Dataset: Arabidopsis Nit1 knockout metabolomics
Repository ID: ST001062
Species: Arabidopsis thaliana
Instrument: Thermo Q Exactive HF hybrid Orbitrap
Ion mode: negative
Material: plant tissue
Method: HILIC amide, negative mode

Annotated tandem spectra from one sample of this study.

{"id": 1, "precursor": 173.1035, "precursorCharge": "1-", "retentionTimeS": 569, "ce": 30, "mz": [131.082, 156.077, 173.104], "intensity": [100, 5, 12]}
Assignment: C6H14N4O2, seen as [M-H]-; assigned to Arginine, NC(N)=NCCCC(N)C(=O)O. Class: Carboxylic acids and derivatives. Estimated probability 0.92.
Ranked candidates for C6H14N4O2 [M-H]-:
0.92 Arginine, NC(N)=NCCCC(N)C(=O)O
0.08 none of these
Peak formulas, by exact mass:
131.082 C5H11N2O2- (loss of CH2N2)
156.077 C6H10N3O2- (loss of NH3)
173.104 C6H13N4O2- precursor

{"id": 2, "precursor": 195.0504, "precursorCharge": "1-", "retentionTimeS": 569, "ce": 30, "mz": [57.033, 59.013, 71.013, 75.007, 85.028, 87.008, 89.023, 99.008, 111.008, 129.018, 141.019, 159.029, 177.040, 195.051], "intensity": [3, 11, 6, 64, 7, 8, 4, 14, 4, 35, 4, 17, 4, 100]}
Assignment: C6H12O7, [M-H]-: Gluconic acid or an isomer (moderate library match). O=C(O)C(O)C(O)C(O)C(O)CO. Class: Organic oxygen compounds / Organooxygen compounds.
Peak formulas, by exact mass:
57.033 C3H5O-
59.013 C2H3O2-
71.013 C3H3O2-
75.007 C2H3O3-
85.028 C4H5O2-
87.008 C3H3O3-
89.023 C3H5O3-
99.008 C4H3O3- (loss of C2H8O4)
111.008 C5H3O3- (loss of CH8O4)
129.018 C5H5O4- (loss of CH6O3)
141.019 C6H5O4- (loss of 3 H2O)
159.029 C6H7O5- (loss of 2 H2O)
177.040 C6H9O6- (loss of H2O)
195.051 C6H11O7- precursor

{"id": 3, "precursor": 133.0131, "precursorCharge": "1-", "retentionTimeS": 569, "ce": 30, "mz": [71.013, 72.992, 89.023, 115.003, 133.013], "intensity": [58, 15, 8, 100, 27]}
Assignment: Composition C4H5O5-; not identified further. Estimated probability 0.92.
Peak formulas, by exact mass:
71.013 C3H3O2- (loss of CH2O3)
72.992 C2HO3- (loss of C2H4O2)
89.023 C3H5O3- (loss of CO2)
115.003 C4H3O4- (loss of H2O)
133.013 C4H5O5- precursor

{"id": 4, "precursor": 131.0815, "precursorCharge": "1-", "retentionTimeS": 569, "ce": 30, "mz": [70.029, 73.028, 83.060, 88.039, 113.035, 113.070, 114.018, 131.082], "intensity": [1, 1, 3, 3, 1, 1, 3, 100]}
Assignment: Composition C5H11N2O2-; not identified further. Estimated probability 0.91.
Peak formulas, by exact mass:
70.029 C3H4NO- (loss of C2H7NO)
73.028 C3H5O2- (loss of C2H6N2)
83.060 C4H7N2- (loss of CH4O2)
88.039 C3H6NO2- (loss of C2H5N)
113.070 C5H9N2O- (loss of H2O)
131.082 C5H11N2O2- precursor

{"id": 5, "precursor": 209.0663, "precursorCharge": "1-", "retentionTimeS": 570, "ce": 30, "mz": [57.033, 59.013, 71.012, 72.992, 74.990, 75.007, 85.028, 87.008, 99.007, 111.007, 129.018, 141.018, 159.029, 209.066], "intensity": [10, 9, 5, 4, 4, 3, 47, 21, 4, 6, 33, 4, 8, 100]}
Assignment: Composition C7H13O7-; not identified further. Estimated probability 1.00.
Peak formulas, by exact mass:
57.033 C3H5O-
59.013 C2H3O2-
71.012 C3H3O2-
72.992 C2HO3-
75.007 C2H3O3-
85.028 C4H5O2-
87.008 C3H3O3-
99.007 C4H3O3-
111.007 C5H3O3- (loss of C2H10O4)
129.018 C5H5O4- (loss of C2H8O3)
141.018 C6H5O4- (loss of CH8O3)
159.029 C6H7O5- (loss of CH6O2)
209.066 C7H13O7- precursor

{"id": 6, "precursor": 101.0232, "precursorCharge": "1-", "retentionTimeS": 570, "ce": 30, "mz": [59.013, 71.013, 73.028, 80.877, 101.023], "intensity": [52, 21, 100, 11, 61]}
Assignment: Composition C4H5O3-; not identified further. Estimated probability 0.91.
Peak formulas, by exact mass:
59.013 C2H3O2- (loss of C2H2O)
71.013 C3H3O2- (loss of CH2O)
73.028 C3H5O2- (loss of CO)
101.023 C4H5O3- precursor

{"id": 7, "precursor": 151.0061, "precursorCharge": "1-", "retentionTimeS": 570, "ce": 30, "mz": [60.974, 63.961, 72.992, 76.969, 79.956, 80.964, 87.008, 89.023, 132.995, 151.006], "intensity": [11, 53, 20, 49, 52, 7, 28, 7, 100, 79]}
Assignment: Tentative composition C4H7O4S-. Estimated probability 0.86.
Peak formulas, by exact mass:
60.974 CHOS- (loss of C3H6O3)
72.992 C2HO3- (loss of C2H6OS)
76.969 CHO2S- (loss of C3H6O2)
80.964 HO3S- (loss of C4H6O)
87.008 C3H3O3- (loss of CH4OS)
89.023 C3H5O3- (loss of CH2OS)
132.995 C4H5O3S- (loss of H2O)
151.006 C4H7O4S- precursor

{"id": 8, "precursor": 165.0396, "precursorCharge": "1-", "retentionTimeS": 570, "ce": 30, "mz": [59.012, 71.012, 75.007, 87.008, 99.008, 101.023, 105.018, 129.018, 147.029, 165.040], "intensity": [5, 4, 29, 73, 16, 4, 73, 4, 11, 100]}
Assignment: Composition C5H9O6-; not identified further. Class: Organooxygen compounds. Estimated probability 1.00.
Peak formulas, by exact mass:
59.012 C2H3O2-
71.012 C3H3O2- (loss of C2H6O4)
75.007 C2H3O3- (loss of C3H6O3)
87.008 C3H3O3- (loss of C2H6O3)
99.008 C4H3O3- (loss of CH6O3)
101.023 C4H5O3- (loss of CH2O2 + H2O)
105.018 C3H5O4- (loss of C2H4O2)
129.018 C5H5O4- (loss of 2 H2O)
147.029 C5H7O5- (loss of H2O)
165.040 C5H9O6- precursor

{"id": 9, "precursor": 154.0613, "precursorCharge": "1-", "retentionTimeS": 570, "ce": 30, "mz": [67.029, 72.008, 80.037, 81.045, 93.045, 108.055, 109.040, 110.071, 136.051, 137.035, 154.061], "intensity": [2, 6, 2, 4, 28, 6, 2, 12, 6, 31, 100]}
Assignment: Neutral formula C6H9N3O2 ([M-H]-); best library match histidine, SMILES NC(Cc1cnc[nH]1)C(=O)O. A positional isomer or stereoisomer could give the same spectrum. Belongs to Carboxylic acids and derivatives.
Peak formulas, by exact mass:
67.029 C3H3N2- (loss of C3H5NO2)
72.008 C2H2NO2- (loss of C4H6N2)
81.045 C4H5N2- (*Cc1cnc[nH]1)
93.045 C5H5N2- (loss of CH3NO2)
108.055 C5H6N3- (loss of CH2O2)
109.040 C5H5N2O- (loss of CH3NO)
110.071 C5H8N3- (loss of CO2)
136.051 C6H6N3O- (loss of H2O)
137.035 C6H5N2O2- (loss of NH3)
154.061 C6H8N3O2- precursor

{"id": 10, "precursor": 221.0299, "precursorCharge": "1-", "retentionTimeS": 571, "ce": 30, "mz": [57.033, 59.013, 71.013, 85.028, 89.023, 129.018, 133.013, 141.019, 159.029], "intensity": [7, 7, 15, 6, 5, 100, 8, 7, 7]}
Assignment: Composition C7H9O8-; not identified further. Estimated probability 1.00.
Peak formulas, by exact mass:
57.033 C3H5O-
59.013 C2H3O2-
71.013 C3H3O2-
85.028 C4H5O2-
89.023 C3H5O3-
129.018 C5H5O4- (loss of C2H4O4)
133.013 C4H5O5- (loss of C3H4O3)
141.019 C6H5O4- (loss of CH4O4)
159.029 C6H7O5- (loss of CH2O3)

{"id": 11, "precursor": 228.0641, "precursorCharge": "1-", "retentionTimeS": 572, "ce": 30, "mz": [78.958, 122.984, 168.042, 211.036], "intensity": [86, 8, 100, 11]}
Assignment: Composition C6H15NO6P-; not identified further. Estimated probability 1.00.
Peak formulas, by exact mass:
78.958 O3P-
122.984 C2H4O4P-
168.042 C4H11NO4P- (loss of C2H4O2)
211.036 C6H12O6P- (loss of NH3)

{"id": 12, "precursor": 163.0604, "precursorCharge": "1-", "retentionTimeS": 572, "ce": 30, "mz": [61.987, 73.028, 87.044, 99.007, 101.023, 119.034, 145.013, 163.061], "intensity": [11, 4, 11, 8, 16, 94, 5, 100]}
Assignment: Tentative composition C6H11O5-. Estimated probability 0.83.
Peak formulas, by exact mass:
73.028 C3H5O2- (loss of C3H6O3)
87.044 C4H7O2- (loss of C2H4O3)
99.007 C4H3O3- (loss of C2H8O2)
101.023 C4H5O3- (loss of C2H6O2)
119.034 C4H7O4- (loss of C2H4O)
163.061 C6H11O5- precursor

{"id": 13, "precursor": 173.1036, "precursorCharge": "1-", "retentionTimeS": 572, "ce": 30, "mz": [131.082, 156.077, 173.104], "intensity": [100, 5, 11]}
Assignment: Composition C6H13N4O2-; not identified further. Class: Carboxylic acids and derivatives. Estimated probability 1.00.
Peak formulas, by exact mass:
131.082 C5H11N2O2- (loss of CH2N2)
156.077 C6H10N3O2- (loss of NH3)
173.104 C6H13N4O2- precursor

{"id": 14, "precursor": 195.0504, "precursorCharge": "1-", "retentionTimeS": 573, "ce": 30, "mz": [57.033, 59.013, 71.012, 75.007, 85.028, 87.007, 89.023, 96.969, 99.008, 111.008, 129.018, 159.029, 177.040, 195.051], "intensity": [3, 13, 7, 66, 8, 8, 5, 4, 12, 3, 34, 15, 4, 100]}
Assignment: Formula C6H12O7, ion [M-H]-. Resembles Gluconic acid (O=C(O)C(O)C(O)C(O)C(O)CO) but not peak for peak; possibly an isomer. Class: Organic oxygen compounds > Organooxygen compounds.
Peak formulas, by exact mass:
57.033 C3H5O-
59.013 C2H3O2-
71.012 C3H3O2-
75.007 C2H3O3-
85.028 C4H5O2-
87.007 C3H3O3-
89.023 C3H5O3-
99.008 C4H3O3- (loss of C2H8O4)
129.018 C5H5O4- (loss of CH6O3)
159.029 C6H7O5- (loss of 2 H2O)
177.040 C6H9O6- (loss of H2O)
195.051 C6H11O7- precursor

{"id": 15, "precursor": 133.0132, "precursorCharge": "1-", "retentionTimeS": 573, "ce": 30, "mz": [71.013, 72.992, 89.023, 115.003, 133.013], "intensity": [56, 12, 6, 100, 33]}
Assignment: Composition C4H5O5-; not identified further. Estimated probability 0.92.
Peak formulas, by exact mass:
71.013 C3H3O2- (loss of CH2O3)
72.992 C2HO3- (loss of C2H4O2)
89.023 C3H5O3- (loss of CO2)
115.003 C4H3O4- (loss of H2O)
133.013 C4H5O5- precursor

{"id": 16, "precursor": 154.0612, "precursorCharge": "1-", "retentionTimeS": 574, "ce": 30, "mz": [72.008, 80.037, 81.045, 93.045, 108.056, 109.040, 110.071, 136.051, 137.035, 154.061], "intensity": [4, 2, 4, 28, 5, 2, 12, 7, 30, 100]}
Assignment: Neutral formula C6H9N3O2 ([M-H]-); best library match histidine, SMILES NC(Cc1cnc[nH]1)C(=O)O. Class: Carboxylic acids and derivatives.
Peak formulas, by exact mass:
72.008 C2H2NO2- (loss of C4H6N2)
81.045 C4H5N2- (*Cc1cnc[nH]1)
93.045 C5H5N2- (loss of CH3NO2)
108.056 C5H6N3- (loss of CH2O2)
109.040 C5H5N2O- (loss of CH3NO)
110.071 C5H8N3- (loss of CO2)
136.051 C6H6N3O- (loss of H2O)
137.035 C6H5N2O2- (loss of NH3)
154.061 C6H8N3O2- precursor

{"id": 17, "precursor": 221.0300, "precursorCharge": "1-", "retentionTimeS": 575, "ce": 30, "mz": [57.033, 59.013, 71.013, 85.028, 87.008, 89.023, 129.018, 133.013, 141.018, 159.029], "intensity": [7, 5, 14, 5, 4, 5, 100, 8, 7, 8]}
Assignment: Ion C7H9O8-, likely [M-H]- of C7H10O8; structure open. Estimated probability 1.00.
Ranked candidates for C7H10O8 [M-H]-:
0.10 2,3,4-trihydroxy-6-oxoheptanedioic acid, O=C(O)C(=O)CC(O)C(O)C(O)C(=O)O
0.09 2,4-dihydroxybutane-1,2,4-tricarboxylic acid, O=C(O)CC(O)(CC(O)C(=O)O)C(=O)O (in silico)
0.06 2-(2,3-dihydroxypropanoyl)-2-hydroxybutanedioic acid, O=C(O)CC(O)(C(=O)O)C(=O)C(O)CO
0.05 3-Deoxy-lyxo-heptulosaric acid, O=C(O)C1OC(O)(C(=O)O)CC(O)C1O
0.70 none of these
Peak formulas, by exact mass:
57.033 C3H5O-
59.013 C2H3O2-
71.013 C3H3O2-
85.028 C4H5O2-
87.008 C3H3O3-
89.023 C3H5O3-
129.018 C5H5O4- (loss of C2H4O4)
133.013 C4H5O5- (loss of C3H4O3)
141.018 C6H5O4- (loss of CH4O4)
159.029 C6H7O5- (loss of CH2O3)

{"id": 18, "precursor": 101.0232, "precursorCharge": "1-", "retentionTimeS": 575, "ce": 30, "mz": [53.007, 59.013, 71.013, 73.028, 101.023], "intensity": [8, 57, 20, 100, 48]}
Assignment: Composition C4H5O3-; not identified further. Estimated probability 0.91.
Peak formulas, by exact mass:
59.013 C2H3O2- (loss of C2H2O)
71.013 C3H3O2- (loss of CH2O)
73.028 C3H5O2- (loss of CO)
101.023 C4H5O3- precursor

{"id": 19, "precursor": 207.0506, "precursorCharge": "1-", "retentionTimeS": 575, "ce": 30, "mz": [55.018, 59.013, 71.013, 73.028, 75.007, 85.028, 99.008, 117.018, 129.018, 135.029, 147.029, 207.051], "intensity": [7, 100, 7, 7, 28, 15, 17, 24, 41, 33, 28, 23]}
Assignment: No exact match. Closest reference: Ribono-1,4-lactone, O=C1OC(CO)C(O)C1O ([M+HCOO]- 193.0354), shifted by +14.0157 (+CH2). That gives C6H10O5 ([M+HCOO]-). The scaffold is a hypothesis.
Peak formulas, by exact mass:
59.013 C2H3O2-
71.013 C3H3O2-
73.028 C3H5O2-
75.007 C2H3O3-
85.028 C4H5O2-
99.008 C4H3O3-
129.018 C5H5O4- (loss of C2H6O3)
147.029 C5H7O5- (loss of C2H4O2)
207.051 C7H11O7- precursor

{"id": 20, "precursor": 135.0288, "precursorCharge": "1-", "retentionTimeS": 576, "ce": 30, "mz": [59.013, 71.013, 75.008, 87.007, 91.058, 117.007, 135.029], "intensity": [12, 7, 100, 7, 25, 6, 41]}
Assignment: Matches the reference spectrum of Threonic acid. Formula C4H8O5, ion [M-H]-, structure O=C(O)C(O)C(O)CO. (Organic oxygen compounds / Organooxygen compounds) Possibly an in-source product of 19.
Peak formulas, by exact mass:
59.013 C2H3O2- acetate or sugar cross-ring ion
71.013 C3H3O2- (loss of CH2O2 + H2O)
75.008 C2H3O3- (loss of C2H4O2)
87.007 C3H3O3- (loss of CH4O2)
135.029 C4H7O5- precursor
